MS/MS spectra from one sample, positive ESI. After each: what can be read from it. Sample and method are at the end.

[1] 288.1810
82.065   0.18 [C5H8N+]; 100.074   0.05; 101.059   0.04 [C5H9O2+ loss of C9H17NO3]; 110.060   0.05 [C6H8NO+ loss of C8H18O4]; 128.070   1.00 [C6H10NO2+ loss of C8H16O3]; 129.074   0.09; 144.067   0.08; 146.081   0.04; 156.065   0.32 [C7H10NO3+ loss of C7H16O2]; 172.062   0.25; 173.063   0.05; 174.077   0.88 [C7H12NO4+ loss of C7H14O]; 175.078   0.07; 211.137   0.04; 217.123   0.04; 240.163   0.06; 242.175   0.15 [C13H24NO3+ loss of CH2O2]; 288.182   0.21 [C14H26NO5+ (precursor)]
Assignment: Likely formula C14H25NO5 ([M+H]+, ion C14H26NO5+). Likely class: Carboxylic acids and derivatives. (p = 0.94). Retention time: 2.8 min.

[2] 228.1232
84.956   0.10; 105.033   0.16 [C7H5O+ loss of C4H13NO3]; 106.040   0.07; 113.963   0.08; 116.949   0.07; 121.066   0.07; 123.042   0.08; 125.024   0.10 [C6H5O3+ loss of C5H13NO]; 133.101   0.07 [C10H13+ loss of CH5NO4]; 137.023   0.07; 142.086   0.13 [C7H12NO2+ loss of C4H6O2]; 149.059   1.00 [C9H9O2+ loss of C2H9NO2]; 150.057   0.08; 159.971   0.06; 167.074   0.25; 183.076   0.08; 188.974   0.06; 211.094   0.09
Assignment: The ion is C11H18NO4+. (p = 0.99). Retention time: 0.9 min.

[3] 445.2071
85.028   0.03 [C4H5O2+]; 111.043   0.04 [C6H7O2+]; 145.099   0.03; 147.080   0.03 [C10H11O+]; 159.080   0.03 [C11H11O+]; 159.116   0.03 [C12H15+]; 175.076   0.04 [C11H11O2+]; 187.113   0.04 [C13H15O+]; 193.086   0.08 [C11H13O3+]; 199.113   0.04 [C14H15O+]; 201.128   0.04 [C14H17O+]; 217.124   0.05; 229.123   0.03 [C15H17O2+]; 247.134   0.20 [C15H19O3+ loss of C6H14O7]; 248.138   0.03; 265.144   1.00 [C15H21O4+ loss of C6H12O6]; 266.148   0.12; 267.151   0.03
Assignment: [M+H]+ of C21H32O10; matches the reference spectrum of CC(C=CC1(O)C2(C)COC1(C)CC(OC1OC(CO)C(O)C(O)C1O)C2)=CC(=O)O. No standard was run, so an isomer is possible. Compound class: Lipids and lipid-like molecules / Prenol lipids. Retention time: 2.7 min.

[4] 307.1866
84.080   0.36 [C5H10N+]; 86.095   0.17; 96.046   0.04; 98.095   0.05; 112.039   0.04 [C5H6NO2+ loss of C8H21NO4]; 126.091   0.17 [C7H12NO+ loss of C6H15NO5]; 128.106   0.11 [C7H14NO+ loss of C6H13NO5]; 132.099   0.08; 145.136   0.09; 157.138   0.04; 164.107   0.11 [C10H14NO+ loss of C3H13NO5]; 223.145   1.00 [C12H19N2O2+ loss of CH8O4]; 224.146   0.15; 235.147   0.08; 253.154   0.29 [C13H21N2O3+ loss of 3 H2O]; 271.167   0.12; 289.177   0.24 [C13H25N2O5+ loss of H2O]; 307.185   0.23 [C13H27N2O6+ (precursor)]
Assignment: Likely formula C13H26N2O6 ([M+H]+, ion C13H27N2O6+). Likely class: Organooxygen compounds. (p = 0.97). Retention time: 0.5 min.
Structure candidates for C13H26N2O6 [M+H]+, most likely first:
- 0.18 CC(=O)NCCCCCNCC(=O)C(O)C(O)C(O)CO (in silico)
- 0.03 CC(=O)NCCCCCNCC1(O)OC(CO)C(O)C1O (in silico)
- 0.79 none of these

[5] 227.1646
99.043   0.16 [C5H7O2+ loss of C8H16O]; 99.080   0.13 [C6H11O+ loss of C7H12O2]; 107.084   0.12; 109.101   0.82 [C8H13+ loss of C5H10O3]; 123.080   0.43 [C8H11O+ loss of C5H12O2]; 125.097   0.15 [C8H13O+ loss of C5H10O2]; 127.112   0.74 [C8H15O+ loss of C5H8O2]; 128.115   0.13; 133.100   0.16 [C10H13+ loss of C3H10O3]; 149.132   0.18 [C11H17+ loss of C2H6O3]; 151.112   0.47 [C10H15O+ loss of C3H8O2]; 167.143   0.16 [C11H19O+ loss of C2H4O2]; 169.123   0.12 [C10H17O2+ loss of C3H6O]; 173.133   0.14 [C13H17+ loss of 3 H2O]; 191.143   0.28 [C13H19O+ loss of 2 H2O]; 209.154   1.00 [C13H21O2+ loss of H2O]; 210.159   0.14; 227.165   0.20 [C13H23O3+ (precursor)]
Assignment: Likely formula C13H22O3 ([M+H]+, ion C13H23O3+). (p = 0.89). Retention time: 2.9 min.
Structure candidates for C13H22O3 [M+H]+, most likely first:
- 0.19 6,6-dimethyl-2,5,10-undecanetrione, CC(=O)CCCC(C)(C)C(=O)CCC(C)=O
- 0.81 none of these

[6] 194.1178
79.051   0.08; 95.059   0.06; 99.080   0.08 [C6H11O+ loss of C5H5NO]; 107.048   0.21 [C7H7O+ loss of C4H9NO]; 108.053   0.08; 109.068   0.07; 112.991   0.05; 119.001   0.05; 126.090   0.06; 133.099   0.09; 134.095   0.07; 135.044   0.70 [C8H7O2+ loss of C3H9N]; 135.119   0.07; 136.047   0.05; 138.054   0.06; 148.041   0.08; 164.086   0.06; 194.118   1.00 [C11H16NO2+ (precursor)]
Assignment: The ion is C11H16NO2+. (p = 0.99). Retention time: 2.5 min.

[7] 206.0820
115.054   0.10 [C9H7+ loss of C2H5NO3]; 117.067   0.05; 118.065   0.44 [C8H8N+ from *c1c[nH]c2ccccc12]; 130.065   0.52 [C9H8N+ indolylmethyl (quinolinium)]; 131.069   0.10; 132.080   0.14 [C9H10N+ from *Cc1c[nH]c2ccccc12]; 142.065   0.10 [C10H8N+ loss of CH2O2 + H2O]; 144.079   0.07; 145.064   0.10; 146.060   0.19 [C9H8NO+ loss of C2H4O2]; 160.076   0.64 [C10H10NO+ loss of CH2O2]; 161.078   0.07; 170.060   0.18 [C11H8NO+ loss of 2 H2O]; 173.061   0.16; 188.071   0.73 [C11H10NO2+ loss of H2O]; 189.076   0.09; 190.064   0.10; 206.082   1.00 [C11H12NO3+ (precursor)]
Assignment: Indolelactic acid, C11H11NO3, [M+H]+, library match (level 2). SMILES O=C(O)C(O)Cc1c[nH]c2ccccc12. Belongs to Organoheterocyclic compounds > Indoles and derivatives. Retention time: 2.9 min.

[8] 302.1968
86.023   0.28 [C3H4NO2+]; 96.082   0.07 [C6H10N+]; 97.065   0.08 [C6H9O+]; 104.034   0.06 [C3H6NO3+ loss of C12H22O2]; 107.048   0.05; 112.111   0.11 [C7H14N+ loss of C8H14O5]; 120.080   0.08 [C8H10N+ loss of C7H18O5]; 124.074   0.11; 132.029   1.00 [C4H6NO4+ loss of C11H22O]; 132.103   0.06; 142.086   0.15 [C7H12NO2+ loss of C8H16O3]; 153.074   0.05; 172.060   0.07 [C7H10NO4+ loss of C8H18O]; 180.102   0.21; 181.108   0.06; 188.092   0.58 [C8H14NO4+ loss of C7H14O]; 256.194   0.36; 302.197   0.06 [C15H28NO5+ (precursor)]
Assignment: Likely formula C15H27NO5 ([M+H]+, ion C15H28NO5+). Likely class: Carboxylic acids and derivatives. (p = 0.92). Retention time: 2.9 min.

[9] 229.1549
84.079   0.06; 86.096   0.54 [C5H12N+ loss of C6H9NO3]; 95.047   0.06; 105.034   0.12 [C7H5O+ loss of C4H16N2O2]; 107.086   0.09 [C8H11+ loss of C3H10N2O3]; 115.086   0.06; 116.071   1.00 [C5H10NO2+ loss of C6H11NO]; 117.079   0.06; 127.101   0.06; 128.072   0.05; 139.117   0.05; 149.060   0.51; 150.061   0.06; 153.041   0.05; 183.091   0.11; 211.148   0.05; 212.128   0.08 [C11H18NO3+ loss of NH3]; 229.154   0.48 [C11H21N2O3+ (precursor)]
Assignment: Likely formula C11H20N2O3 ([M+H]+, ion C11H21N2O3+). Likely class: Carboxylic acids and derivatives. (p = 0.93). Retention time: 2.6 min.
Structure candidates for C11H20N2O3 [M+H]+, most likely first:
- 0.08 H-Ile-Pro-OH, CCC(C)C(N)C(=O)N1CCCC1C(=O)O
- 0.06 Leucylproline, CC(C)CC(N)C(=O)N1CCCC1C(=O)O
- 0.86 none of these

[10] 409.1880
118.065   0.14 [C8H8N+]; 119.066   0.03; 130.065   0.03; 131.070   0.02; 132.081   0.03; 143.071   0.09 [C7H11O3+]; 144.078   0.07; 146.059   0.36 [C9H8NO+]; 159.094   0.07; 170.060   0.06 [C11H8NO+]; 188.071   1.00 [C11H10NO2+]; 189.075   0.11; 205.051   0.03; 205.098   0.53 [C11H13N2O2+]; 206.102   0.06; 233.079   0.07; 373.122   0.03; 393.165   0.04
Assignment: The ion is C22H25N4O4+. Likely class: Indoles and derivatives. (p = 0.99). Retention time: 2.5 min.

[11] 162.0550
81.068   0.03; 84.959   0.06; 89.040   0.02; 100.932   0.03; 104.987   0.02; 105.032   0.12; 106.040   0.03; 113.007   0.03; 121.029   0.03 [C7H5O2+ loss of C2H3N]; 127.078   0.03; 128.025   0.03; 134.059   0.03; 142.998   0.02; 144.044   0.39 [C9H6NO+ loss of H2O]; 145.019   0.05; 145.041   0.06; 148.039   0.02 [C8H6NO2+ loss of CH2]; 162.055   1.00 [C9H8NO2+ (precursor)]
Assignment: The ion is C9H8NO2+. Possibly formed in the source. (p = 0.99). Retention time: 2.4 min.

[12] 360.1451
87.043   0.07; 105.033   0.14 [C7H5O+]; 120.082   0.09; 123.043   0.16; 147.044   0.10 [C9H7O2+]; 163.075   0.47 [C10H11O2+ loss of C9H11NO4]; 173.059   0.10 [C11H9O2+ loss of C8H13NO4]; 179.070   0.12 [C10H11O3+ loss of C9H11NO3]; 181.045   0.07; 191.070   0.56 [C11H11O3+ loss of C8H11NO3]; 197.086   0.07; 200.127   0.17; 208.097   1.00 [C11H14NO3+ loss of C8H8O3]; 209.105   0.08; 342.139   0.09; 342.226   0.09; 343.188   0.08; 360.145   0.52 [C19H22NO6+ (precursor)]
Assignment: The ion is C19H22NO6+. (p = 0.93). Retention time: 2.7 min.

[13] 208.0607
144.045   0.15 [C9H6NO+ loss of CH2O2 + H2O]; 145.047   0.03; 162.055   1.00 [C9H8NO2+ loss of CH2O2]; 163.059   0.11; 190.051   0.17; 208.059   0.07 [C10H10NO4+ (precursor)]
Assignment: Likely formula C10H9NO4 ([M+H]+, ion C10H10NO4+). (p = 0.98). Retention time: 2.4 min.
Structure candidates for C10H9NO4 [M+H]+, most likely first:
- 0.08 2-(6-hydroxy-2-oxo-1,3-dihydroindol-3-yl)acetic acid, O=C(O)CC1C(=O)Nc2cc(O)ccc21
- 0.07 2-(7-hydroxy-2-oxo-1,3-dihydroindol-3-yl)acetic acid, O=C(O)CC1C(=O)Nc2c(O)cccc21
- 0.05 2-(5-hydroxy-2-oxo-1,3-dihydroindol-3-yl)acetic acid, O=C(O)CC1C(=O)Nc2ccc(O)cc21 (in silico)
- 0.80 none of these

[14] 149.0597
79.052   0.01; 85.027   0.01; 93.031   0.01; 95.046   0.01; 103.054   0.01 [C8H7+ loss of CH2O2]; 105.034   0.18 [C7H5O+ loss of C2H4O]; 105.937   0.01; 105.966   0.01; 107.050   0.02 [C7H7O+ loss of C2H2O]; 113.964   0.01; 117.005   0.02; 121.063   0.01; 125.036   0.02; 131.001   0.01; 131.968   0.02; 134.059   0.01; 146.951   0.01; 149.060   1.00 [C9H9O2+ (precursor)]
Assignment: Likely formula C9H8O2 ([M+H]+, ion C9H9O2+). (p = 0.94). Retention time: 3.0 min.
Structure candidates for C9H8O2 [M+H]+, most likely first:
- 0.19 Cinnamic acid, O=C(O)C=Cc1ccccc1
- 0.06 Vinyl benzoate, C=COC(=O)c1ccccc1
- 0.75 none of these

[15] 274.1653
82.065   0.05 [C5H8N+ loss of C8H16O5]; 86.058   0.28; 87.045   0.10 [C4H7O2+ loss of C9H17NO3]; 110.080   0.04; 112.075   0.10; 114.055   0.97 [C5H8NO2+ loss of C8H16O3]; 116.070   0.06 [C5H10NO2+ loss of C8H14O3]; 130.085   0.08; 142.050   0.46 [C6H8NO3+ loss of C7H16O2]; 143.057   0.07; 157.069   0.04; 160.061   1.00 [C6H10NO4+ loss of C7H14O]; 161.064   0.12; 228.119   0.05; 230.177   0.04; 259.116   0.04; 272.189   0.04; 274.164   0.19 [C13H24NO5+ (precursor)]
Assignment: Likely formula C13H23NO5 ([M+H]+, ion C13H24NO5+). Likely class: Carboxylic acids and derivatives. (p = 0.97). Retention time: 2.8 min.
Structure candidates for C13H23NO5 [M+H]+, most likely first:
- 0.21 CCCCCC(=O)CC(NCCCC(=O)O)C(=O)O (in silico)
- 0.79 none of these

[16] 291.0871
115.053   0.02 [C9H7+ loss of C6H8O6]; 119.049   0.05 [C8H7O+ loss of C7H8O5]; 123.044   0.61 [C7H7O2+ loss of C8H8O4]; 124.048   0.05; 139.039   1.00 [C7H7O3+ loss of C8H8O3]; 140.042   0.09; 143.048   0.02; 144.081   0.04; 147.044   0.19 [C9H7O2+ loss of C6H8O4]; 161.060   0.08 [C10H9O2+ loss of C5H6O4]; 165.055   0.17 [C9H9O3+ loss of C6H6O3]; 166.058   0.03; 169.050   0.03 [C8H9O4+ loss of C7H6O2]; 179.072   0.04; 207.066   0.12 [C11H11O4+ loss of C4H4O2]; 249.078   0.02; 273.079   0.02; 291.087   0.11 [C15H15O6+ (precursor)]
Assignment: C15H14O6, seen as [M+H]+. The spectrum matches epicatechin, Oc1cc(O)c2c(c1)OC(c1ccc(O)c(O)c1)C(O)C2 (MSI level 2). Alternative with the same formula: 3`,4,4`,5,7-Pentahydroxyflavan (Oc1cc(O)c2c(c1)OC(c1ccc(O)c(O)c1)CC2O). Belongs to Flavonoids. Retention time: 2.7 min.

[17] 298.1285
100.990   0.08; 120.081   0.12 [C8H10N+ loss of C6H10O6]; 130.065   0.09 [C9H8N+ loss of C5H12O6]; 131.059   0.10; 144.081   0.09 [C10H10N+ loss of C4H10O6]; 146.963   0.08; 167.107   0.08 [C10H15O2+ loss of C4H5NO4]; 174.092   0.08; 182.996   0.08; 208.100   0.12; 208.945   0.08; 221.111   0.09; 234.112   0.48 [C13H16NO3+ loss of CH2O2 + H2O]; 235.118   0.27; 252.122   0.19 [C13H18NO4+ loss of CH2O2]; 262.108   0.35 [C14H16NO4+ loss of 2 H2O]; 280.118   1.00 [C14H18NO5+ loss of H2O]; 281.126   0.24 [C14H19NO5+•]
Assignment: The ion is C14H20NO6+. (p = 0.95). Retention time: 2.1 min.

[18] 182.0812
91.054   0.18 [C7H7+ loss of C2H5NO3]; 92.060   0.03; 95.049   0.08 [C6H7O+ loss of C3H5NO2]; 97.968   0.05; 113.963   0.04; 118.065   0.03; 119.048   0.23 [C8H7O+ loss of CH5NO2]; 123.044   0.35 [C7H7O2+ loss of C2H5NO]; 124.047   0.02; 136.075   1.00 [C8H10NO+ loss of CH2O2]; 137.078   0.06; 141.959   0.03; 147.044   0.14 [C9H7O2+ loss of H2O + NH3]; 159.972   0.07; 165.055   0.71 [C9H9O3+ loss of NH3]; 166.059   0.05; 182.082   0.29 [C9H12NO3+ (precursor)]
Assignment: The ion is C9H12NO3+. Likely class: Carboxylic acids and derivatives. (p = 1.00). Retention time: 0.5 min.

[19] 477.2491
105.033   0.31 [C7H5O+]; 106.037   0.02; 117.091   0.22 [C6H13O2+]; 123.043   0.02; 163.076   1.00 [C10H11O2+]; 164.080   0.08; 239.128   0.20 [C13H19O4+]; 240.132   0.03
Assignment: The ion is C26H37O8+. Likely class: Benzene and substituted derivatives. (p = 0.99). Retention time: 3.5 min.
Structure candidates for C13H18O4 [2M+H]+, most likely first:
- 0.30 1-(2-hydroxypropoxy)propan-2-yl benzoate, CC(O)COCC(C)OC(=O)c1ccccc1
- 0.12 3-(3-hydroxypropoxy)propyl benzoate, O=C(OCCCOCCCO)c1ccccc1
- 0.08 1-(1-hydroxypropan-2-yloxy)propan-2-yl benzoate, CC(CO)OCC(C)OC(=O)c1ccccc1
- 0.07 2-(2-hydroxypropoxy)propyl benzoate, CC(O)COC(C)COC(=O)c1ccccc1
- 0.43 none of these

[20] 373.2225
85.028   0.06 [C4H5O2+]; 95.085   0.11 [C7H11+]; 109.065   0.06 [C7H9O+]; 109.101   0.50 [C8H13+]; 119.086   0.21 [C9H11+]; 121.101   0.07 [C9H13+]; 133.100   0.23 [C10H13+]; 135.117   0.65 [C10H15+]; 136.121   0.10; 137.096   0.20 [C9H13O+]; 149.134   0.08; 151.112   0.10 [C10H15O+]; 151.149   0.07 [C11H19+]; 175.148   0.31 [C13H19+ loss of C6H14O7]; 191.143   0.06; 193.159   0.65 [C13H21O+ loss of C6H12O6]; 211.170   1.00 [C13H23O2+ loss of C6H10O5]; 212.173   0.17
Assignment: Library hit: CC1=C(CCC(C)OC2OC(CO)C(O)C(O)C2O)C(C)(C)CC(=O)C1; C19H32O7; [M+H]+. Isomers are not excluded. Retention time: 2.9 min.

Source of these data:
Organism or sample type: Homo sapiens
MS platform: maXis
Material: stool
Extract: ethanol extraction
Recent antibiotic use: <6 months
Data set: CMI - UVA Fecal Metabolomics 10.11.2018
MassIVE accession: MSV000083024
